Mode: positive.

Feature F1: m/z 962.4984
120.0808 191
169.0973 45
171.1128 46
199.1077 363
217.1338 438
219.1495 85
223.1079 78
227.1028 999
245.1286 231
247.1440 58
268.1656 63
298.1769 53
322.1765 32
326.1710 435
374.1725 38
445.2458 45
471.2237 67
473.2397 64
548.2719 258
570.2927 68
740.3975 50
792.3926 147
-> Likely formula C48H67N9O12 ([M+H]+, ion C48H68N9O12+). Likely class: Carboxylic acids and derivatives. Elutes at 190 s.
Ranked candidates for C48H67N9O12 [M+H]+: CC(NC(=O)C(N)C(C)C)C(=O)N1CCCC1C(=O)NC(Cc1ccccc1)C(=O)N1CCCC1C(=O)NC(CCC(=O)O)C(=O)NC(C(=O)NC(Cc1ccccc1)C(=O)NCC(=O)O)C(C)C (in silico) (0.11); something else (0.89)

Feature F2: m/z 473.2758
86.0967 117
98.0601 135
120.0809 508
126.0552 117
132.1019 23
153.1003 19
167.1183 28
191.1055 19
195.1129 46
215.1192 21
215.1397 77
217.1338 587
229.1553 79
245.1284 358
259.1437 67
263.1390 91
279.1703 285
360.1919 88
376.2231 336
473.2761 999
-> Assigned ions: 245.1284 C14H17N2O2+, 217.1338 C13H17N2O+, 120.0809 C8H10N+. Likely formula C25H36N4O5 ([M+H]+, ion C25H37N4O5+). Likely class: Polypeptides. Elutes at 193 s.

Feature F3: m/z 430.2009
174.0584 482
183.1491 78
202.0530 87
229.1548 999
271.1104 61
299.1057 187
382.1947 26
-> Likely formula C19H31N3O6S ([M+H]+, ion C19H32N3O6S+). Likely class: Carboxylic acids and derivatives. Elutes at 194 s.

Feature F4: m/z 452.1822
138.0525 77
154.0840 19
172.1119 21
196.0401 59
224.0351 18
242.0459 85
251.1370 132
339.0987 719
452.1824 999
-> Peaks explained: 339.0987 C13H20N2NaO5S+, 251.1370 C11H20N2NaO3+, 138.0525 C5H9NNaO2+. Likely formula C19H31N3O6S ([M+Na]+, ion C19H31N3NaO6S+). Likely class: Carboxylic acids and derivatives. Elutes at 194 s.

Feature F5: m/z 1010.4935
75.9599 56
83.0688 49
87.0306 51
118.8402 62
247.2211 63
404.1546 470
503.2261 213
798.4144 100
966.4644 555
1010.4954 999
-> Unknown. Elutes at 195 s.

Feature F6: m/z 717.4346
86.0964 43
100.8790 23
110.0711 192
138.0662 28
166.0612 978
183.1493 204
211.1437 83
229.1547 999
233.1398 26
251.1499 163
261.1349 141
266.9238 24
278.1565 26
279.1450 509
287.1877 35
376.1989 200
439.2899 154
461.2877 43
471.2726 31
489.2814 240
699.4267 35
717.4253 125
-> No confident match or formula. Elutes at 196 s.

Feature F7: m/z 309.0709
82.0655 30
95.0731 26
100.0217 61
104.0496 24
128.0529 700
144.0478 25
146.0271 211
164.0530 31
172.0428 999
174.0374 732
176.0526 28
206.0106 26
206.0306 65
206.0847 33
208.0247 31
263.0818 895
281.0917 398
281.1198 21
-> Unassigned. Elutes at 197 s.

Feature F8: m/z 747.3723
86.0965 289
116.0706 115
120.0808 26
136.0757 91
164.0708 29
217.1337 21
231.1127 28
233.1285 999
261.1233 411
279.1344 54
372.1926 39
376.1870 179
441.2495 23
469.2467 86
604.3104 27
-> Likely formula C39H50N6O9 ([M+H]+, ion C39H51N6O9+). Likely class: Polypeptides. Elutes at 199 s.
Ranked candidates for C39H50N6O9 [M+H]+: CC(C)CC(NC(=O)C(Cc1ccccc1)NC(=O)C1CCC(=O)N1)C(=O)N1CCCC1C(=O)NC(Cc1ccc(O)cc1)C(=O)N1CCCC1C(=O)O (in silico) (0.18); something else (0.82)

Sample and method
The study covers: Pseudomonas, Bacillus
MS platform: Q Exactive
Medium: LB
Time: 96 hours
Data set: Pseud Bac timecourse
Accession: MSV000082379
